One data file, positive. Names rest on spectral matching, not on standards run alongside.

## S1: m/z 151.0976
151.098 99 C7H11N4+ (precursor)
136.087 15
135.092 6
134.071 15 C7H8N3+ (loss of NH3)
124.087 21 C6H10N3+ (loss of HCN)
122.072 4 C6H8N3+ (loss of CH3N)
112.088 43 C5H10N3+ (loss of C2HN)
111.091 25 C6H11N2+ (loss of CN2)
111.080 100
110.072 67 C5H8N3+ (loss of C2H3N)
109.077 21 C6H9N2+ (loss of CH2N2)
107.061 5 C6H7N2+ (loss of CH4N2)
97.076 8 C5H9N2+ (loss of C2H2N2)
97.010 4
95.061 11 C5H7N2+ (loss of C2H4N2)
94.066 4 C6H8N+ (loss of CH3N3)
93.045 4 C5H5N2+ (loss of C2H6N2)
88.005 8
85.077 7 C4H9N2+ (loss of C3H2N2)
84.056 4 C3H6N3+ (loss of C4H5N)
83.061 11 C4H7N2+ (loss of C3H4N2)
82.066 4 C5H8N+ (loss of C2H3N3)
Interpretation: Ion formula C7H11N4+; adduct and structure open. Estimated probability 0.99. Retention 446 s.

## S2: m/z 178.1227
178.123 100 C11H16NO+ (precursor)
174.987 6
172.953 13
161.060 7
155.975 7
147.044 9
141.960 3
131.976 4
121.066 5
120.054 6
119.049 55 C8H7O+ (loss of C3H9N)
113.965 6
105.035 5
98.986 4
91.055 16 C7H7+ (loss of C4H9NO)
88.023 4
Interpretation: Ion formula C11H16NO+; adduct and structure open. Estimated probability 1.00. Retention 518 s.

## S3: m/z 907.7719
907.772 100 C57H104NaO6+ (precursor)
627.538 2
626.520 10
625.517 21
605.554 1
604.538 8
603.535 14
447.356 1
266.258 1
265.253 4 C18H33O+
247.246 2
153.129 1
149.134 3
135.117 7 C10H15+
133.087 1
123.117 3 C9H15+
121.101 8 C9H13+
117.092 1
111.117 3 C8H15+
109.102 6 C8H13+
107.087 3
97.102 7 C7H13+
96.090 1
95.086 13 C7H11+
93.070 3 C7H9+
89.061 2
87.045 1
83.086 8 C6H11+
81.070 11 C6H9+
79.055 3
Interpretation: Tentative: TG 54:3 (C57H104O6, [M+Na]+). Sum composition; the individual chains are not resolved. Retention 450 s.

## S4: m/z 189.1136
189.113 100 C10H13N4+ (precursor)
149.091 7
148.087 71 C8H10N3+ (loss of C2H3N)
108.064 4
107.061 64 C6H7N2+ (loss of C4H6N2)
Interpretation: Ion formula C10H13N4+; adduct and structure open. Estimated probability 0.99. Retention 466 s.

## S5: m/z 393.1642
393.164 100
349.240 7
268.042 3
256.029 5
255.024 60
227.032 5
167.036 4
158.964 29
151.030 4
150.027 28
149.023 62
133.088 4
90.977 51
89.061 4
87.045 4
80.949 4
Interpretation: No annotation. Retention 463 s.

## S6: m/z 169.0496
169.049 63 C8H9O4+ (precursor)
154.028 5
147.970 6
146.983 9
146.962 11
142.980 6
142.060 7
141.972 5
141.055 100 C7H9O3+ (loss of CO)
128.951 13
126.031 16 C6H6O3+•
125.097 6
125.061 8
123.118 5
123.081 11
116.968 6
111.044 29 C6H7O2+ (loss of C2H2O2)
111.009 5
109.103 8
109.066 9
109.029 36 C6H5O2+ (loss of C2H4O2)
107.962 8
107.087 12
95.086 9
93.071 6
89.071 17
85.030 5
83.087 5
81.070 12 C6H9+ (loss of C2O4)
81.035 8
79.056 6
Interpretation: Ion C8H9O4+, likely [M+H]+ of C8H8O4; structure open. Estimated probability 0.96. Retention 518 s.
Ranked candidates for C8H8O4 [M+H]+: 2,5-Dimethoxy-1,4-benzoquinone, COC1=CC(=O)C(OC)=CC1=O: 8% | 2,6-Dimethoxyquinone, COC1=CC(=O)C=C(OC)C1=O: 7% | 4,5-dimethoxycyclohexa-3,5-diene-1,2-dione, COC1=CC(=O)C(=O)C=C1OC: 6% | 3,5-dimethoxycyclohexa-3,5-diene-1,2-dione, COC1=CC(=O)C(=O)C(OC)=C1: 4% | not listed: 75%

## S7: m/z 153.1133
153.113 49 C7H13N4+ (precursor)
137.107 4
136.087 28 C7H10N3+ (loss of NH3)
114.103 4 C5H12N3+ (loss of C2HN)
113.091 5
113.071 4
112.087 100 C5H10N3+ (loss of C2H3N)
112.051 13
112.036 5
111.092 37 C6H11N2+ (loss of CH2N2)
111.080 10
111.044 5
110.072 17 C5H8N3+ (loss of C2H5N)
109.076 8 C6H9N2+ (loss of CH4N2)
97.076 6 C5H9N2+ (loss of C2H4N2)
95.061 19 C5H7N2+ (loss of C2H6N2)
85.077 11 C4H9N2+ (loss of C3H4N2)
83.061 4 C4H7N2+ (loss of C3H6N2)
Interpretation: Best ion formula, uncertain: C7H13N4+. Estimated probability 0.84. Retention 439 s.

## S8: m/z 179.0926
179.093 24 C8H11N4O+ (precursor)
138.102 7
138.086 7
137.082 100 C6H9N4+ (loss of C2H2O)
136.087 6 C7H10N3+ (loss of HNCO)
120.056 5 C6H6N3+ (loss of C2H5NO)
110.072 7 C5H8N3+ (loss of C3H3NO)
99.056 15 C4H7N2O+ (loss of C4H4N2)
97.077 4 C5H9N2+ (loss of C3H2N2O)
97.040 11 C4H5N2O+ (loss of C4H6N2)
96.056 4 C4H6N3+ (loss of C4H5NO)
95.061 23 C5H7N2+ (loss of C3H4N2O)
Interpretation: Ion formula C8H11N4O+; adduct and structure open. Estimated probability 0.96. Retention 452 s.

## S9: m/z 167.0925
167.092 17 C7H11N4O+ (precursor)
150.103 11
150.066 4 C7H8N3O+ (loss of NH3)
141.055 9
126.102 6
126.086 6
125.082 100 C5H9N4+ (loss of C2H2O)
124.087 24 C6H10N3+ (loss of HNCO)
122.072 5 C6H8N3+ (loss of CH3NO)
111.092 5 C6H11N2+ (loss of CN2O)
109.076 10 C6H9N2+ (loss of CH2N2O)
Interpretation: Ion C7H11N4O+, likely [M+H]+ of C7H10N4O; structure open. Estimated probability 0.93. Retention 462 s.
Ranked candidates for C7H10N4O [M+H]+: CC(=O)Nc1nc(C)nc(C)n1 (in silico): 6% | CC(=O)Nc1nnc(C)c(C)n1 (in silico): 5% | N-[6-(methylamino)pyrimidin-4-yl]acetamide, CNc1cc(NC(C)=O)ncn1: 4% | not listed: 85%

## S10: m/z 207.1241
207.124 38 C10H15N4O+ (precursor)
190.097 4 C10H12N3O+ (loss of NH3)
184.002 7
166.117 9
166.097 30 C8H12N3O+ (loss of C2H3N)
165.113 100 C8H13N4+ (loss of C2H2O)
150.065 5
149.090 4
149.071 18 C8H9N2O+ (loss of C2H6N2)
148.087 41 C8H10N3+ (loss of C2H5NO)
135.970 7
133.975 16
125.071 9 C6H9N2O+ (loss of C4H6N2)
124.087 39 C6H10N3+ (loss of C4H5NO)
117.960 18
115.964 52
107.061 12 C6H7N2+
84.045 4 C4H6NO+
83.061 17 C4H7N2+
82.946 5
80.948 16
Interpretation: Ion formula C10H15N4O+; adduct and structure open. Estimated probability 0.95. Retention 467 s.

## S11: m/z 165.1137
165.113 76 C8H13N4+ (precursor)
149.092 6
148.087 74 C8H10N3+ (loss of NH3)
125.091 4
125.082 13 C5H9N4+ (loss of C3H4)
125.071 8
124.087 100 C6H10N3+ (loss of C2H3N)
107.061 41 C6H7N2+ (loss of C2H6N2)
83.061 36 C4H7N2+ (loss of C4H6N2)
Interpretation: Ion formula C8H13N4+; adduct and structure open. Estimated probability 1.00. Co-elutes with S10, which gives this ion as a fragment: possibly formed in the source. Retention 466 s.

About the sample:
Listed for the study as a whole: Homo sapiens, environmental samples
Acquired on: Orbitrap (Q-Exactive)
Preparation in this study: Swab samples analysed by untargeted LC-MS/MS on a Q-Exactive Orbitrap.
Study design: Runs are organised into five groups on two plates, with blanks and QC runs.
Sample: material: swab
